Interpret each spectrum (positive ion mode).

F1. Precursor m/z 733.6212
184.073|39.8 C5H15NO4P+
337.276|1.4
585.526|43.1
726.544|35.8
733.622|100.0 precursor
-> Fragments are those of a sphingomyelin. Mass fits SM 36:0;O2, C41H85N2O6P, as [M+H]+. Eluted at 6.7 min.

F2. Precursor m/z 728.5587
337.274|5.0 C21H37O3+
339.289|42.4 C21H39O3+
364.262|1.7
365.305|3.9 C23H41O3+
390.277|21.0
392.295|2.6 C27H38NO+
462.298|3.0 C23H45NO6P+
587.538|16.0 C39H71O3+
710.553|1.6
728.559|100.0 precursor
-> Composition C41H79NO7P+; not identified further. Likely class: Glycerophospholipids. Eluted at 7.2 min.

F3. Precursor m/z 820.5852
184.072|10.6 C5H15NO4P+
651.535|100.0 C43H71O4+
653.545|3.9
679.560|12.4
762.594|5.7
808.584|34.6
-> Composition C47H83NO8P+; not identified further. Likely class: Glycerophospholipids. Eluted at 6.8 min.

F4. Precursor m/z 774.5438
184.073|3.7 C5H15NO4P+
185.076|1.7
385.274|51.4 C25H37O3+
390.277|25.7
508.284|3.8 C27H43NO6P+
633.526|16.2 C43H69O3+
756.533|2.1 C45H75NO6P+ loss of H2O
762.595|9.6
774.545|100.0 precursor
-> Composition C45H77NO7P+; not identified further. Likely class: Glycerophospholipids. Eluted at 6.6 min.

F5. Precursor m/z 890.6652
184.073|54.1 C5H15NO4P+
741.627|2.8
759.640|71.2 C48H88O4P+
834.599|55.3 C48H85NO8P+ loss of C4H8
890.665|100.0 precursor
-> Lipid: PC 44:6 (C52H92NO8P, [M+H]+). Eluted at 7.0 min.

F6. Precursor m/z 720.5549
253.252|7.0 C17H33O+
296.295|5.8 C19H38NO+
327.290|5.8 C20H39O3+
577.694|4.5
579.534|100.0 C37H71O4+
580.544|5.2
580.924|7.5
581.111|10.2
581.294|6.2
581.475|6.1
720.554|42.1 precursor
-> phosphatidylethanolamine; PE 34:0; C39H78NO8P; [M+H]+. Eluted at 7.2 min.

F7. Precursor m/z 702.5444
264.269|6.3 C18H34N+
266.284|1.7
279.268|2.3 C19H35O+
282.280|1.9
313.274|20.8 C19H37O3+
339.290|52.5 C21H39O3+
364.262|24.8
390.277|11.8 C20H41NO4P+
436.282|1.6
462.298|4.0 C23H45NO6P+
534.526|2.8 C35H68NO2+
561.524|20.9 C37H69O3+
684.531|2.8 C39H75NO6P+ loss of H2O
702.543|100.0 precursor
-> Composition C39H77NO7P+; not identified further. Likely class: Glycerophospholipids. Eluted at 7.0 min.

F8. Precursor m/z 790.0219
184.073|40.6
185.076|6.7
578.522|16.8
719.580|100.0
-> Unassigned. Eluted at 6.8 min.

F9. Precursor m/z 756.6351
264.268|21.3 C18H34N+
292.300|9.2 C20H38N+
535.334|37.2
558.563|11.6 C38H72NO+
576.572|49.9 C38H74NO2+
594.581|8.3 C38H76NO3+
613.554|3.9
614.558|5.8
615.562|45.1
738.625|100.0 C44H84NO7+ loss of H2O
742.538|22.1
-> Ion C44H86NO8+, likely [M+H]+ of C44H85NO8; structure open. Likely class: Sphingolipids. Eluted at 7.3 min.

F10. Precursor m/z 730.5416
293.226|4.1 C22H29+
311.237|4.9 C22H31O+
363.290|6.6 C23H39O3+
364.263|2.5
385.274|68.7 C25H37O3+
585.523|2.2
695.505|4.3 C47H67O4+ loss of H2O + NH3
713.514|11.0 C47H69O5+ loss of NH3
721.591|5.4
726.546|15.0
730.541|100.0 precursor
-> diacylglycerol; DG 22:6_22:6; C47H68O5; [M+NH4]+. Eluted at 6.9 min.

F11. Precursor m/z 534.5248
252.268|6.5 C17H34N+
264.268|75.6 C18H34N+
282.279|10.3 C18H36NO+
504.511|3.1
516.512|9.0 C35H66NO+ loss of H2O
534.524|100.0 precursor
-> Composition C35H68NO2+; not identified further. Likely class: Sphingolipids. Eluted at 7.0 min.

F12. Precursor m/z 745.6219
184.073|44.8 C5H15NO4P+
252.269|4.8 C17H34N+
264.268|46.8 C18H34N+
282.278|6.8 C18H36NO+
502.499|5.4 C34H64NO+
520.509|73.2 C34H66NO2+
548.541|8.0 C36H70NO2+
587.532|5.4
604.541|33.7 C35H75NO4P+
710.596|16.8
728.561|17.9
728.611|3.8
745.622|100.0 precursor
-> SM 37:1;O2, C42H85N2O6P, [M+H]+; sphingomyelin by its class-specific fragments. Only the total of carbons and double bonds is known. Eluted at 6.8 min.

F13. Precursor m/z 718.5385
184.073|23.3 C5H15NO4P+
577.519|100.0 C37H69O4+
579.535|3.8
-> Composition C39H77NO8P+; not identified further. Likely class: Glycerophospholipids. Eluted at 6.7 min.

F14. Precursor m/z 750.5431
184.073|9.1 C5H15NO4P+
185.075|1.6
203.179|1.3 C15H23+
269.225|1.1
292.298|1.1
361.274|30.4 C23H37O3+
364.260|2.8 C18H39NO4P+
387.289|6.9 C25H39O3+
390.277|20.2
484.282|3.1 C25H43NO6P+
609.525|16.2 C41H69O3+
732.529|2.0 C43H75NO6P+ loss of H2O
748.154|1.0
748.588|15.8
750.550|100.0 precursor
-> The ion is best explained as C43H77NO7P+. Eluted at 6.8 min.

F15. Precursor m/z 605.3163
159.079|1.2 C11H11O+
193.041|1.0
213.164|1.7 C16H21+
215.143|3.6 C15H19O+
223.052|7.0 C11H12O3P+
225.068|0.9
241.063|2.3
243.174|2.0 C17H23O+
271.206|9.6 C19H27O+
279.115|22.5 C15H20O3P+
297.126|4.1
335.178|19.6 C19H28O3P+
343.087|2.9
353.189|1.1
361.096|1.9
399.151|1.2
417.160|1.2
437.130|1.3
493.193|3.5
549.255|5.0
603.391|1.5
605.316|100.0 precursor
-> Tentative: Bis (2,4-di-tert-butylphenyl) pentaerythritol diphosphite (C33H50O6P2, [M+H]+), CC(C)(C)c1ccc(OP2OCC3(CO2)COP(Oc2ccc(C(C)(C)C)cc2C(C)(C)C)OC3)c(C(C)(C)C)c1, or a close isomer. Eluted at 7.2 min.

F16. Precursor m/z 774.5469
184.073|77.1 C5H15NO4P+
185.075|9.6
264.269|9.8 C18H34N+
265.271|4.6
385.274|5.8 C25H37O3+
413.307|6.7
535.333|5.1
558.561|6.6 C38H72NO+
560.568|6.1
576.576|24.3
577.578|5.0
578.575|10.1
594.589|3.9
605.551|9.0 C39H73O4+
615.558|31.1 C40H73NO3+•
617.576|5.0
633.575|8.7
731.497|8.0 C43H72O7P+ loss of C2H5N
738.624|63.3
740.632|32.6
756.593|59.5
758.572|100.0
-> Formula only (level 4): ion C45H77NO7P+; adduct uncertain. Eluted at 7.3 min.

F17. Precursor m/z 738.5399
203.178|2.2
341.305|6.7 C21H41O3+
361.273|32.9 C23H37O3+
378.275|19.9 C19H41NO4P+
484.284|2.4
546.521|2.3
586.516|14.7
597.525|10.2 C40H69O3+
622.587|66.6
627.533|71.6 C41H71O4+
738.544|100.0 precursor
-> Ion formula probably C42H77NO7P+. Eluted at 7.0 min.

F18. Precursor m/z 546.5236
250.253|5.4 C17H32N+
262.253|62.0 C18H32N+
280.263|9.1 C18H34NO+
301.140|11.9
516.510|1.9
528.512|8.9 C36H66NO+ loss of H2O
546.524|100.0 precursor
-> Composition C36H68NO2+; not identified further. Likely class: Fatty Acyls. Eluted at 6.9 min.

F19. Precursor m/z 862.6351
184.073|19.9 C5H15NO4P+
649.518|2.3
677.550|4.9
745.598|2.8
760.588|3.8 C49H78NO5+
773.510|2.3
774.598|26.6 C43H85NO8P+ loss of C7H4
818.602|23.4 C48H85NO7P+ loss of C2H4O
832.583|33.1 C48H83NO8P+ loss of C2H6
862.634|100.0 precursor
-> Level 3: PC 42:6 | C50H88NO8P | [M+H]+. Eluted at 6.9 min.

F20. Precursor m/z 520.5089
252.268|6.6 C17H34N+
264.268|71.1 C18H34N+
282.279|10.3 C18H36NO+
490.498|2.7
502.499|8.7 C34H64NO+ loss of H2O
520.510|100.0 precursor
-> Composition C34H66NO2+; not identified further. Likely class: Sphingolipids. Eluted at 6.8 min.

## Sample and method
Organism or sample type: Mus musculus
Run details: genotype: ABCA1/ABCG1 double knockout, macrophage specific (LysM Cre); method: QTOF positive mode; material: retinal tissue; time: 1 year old; sex: female
Study: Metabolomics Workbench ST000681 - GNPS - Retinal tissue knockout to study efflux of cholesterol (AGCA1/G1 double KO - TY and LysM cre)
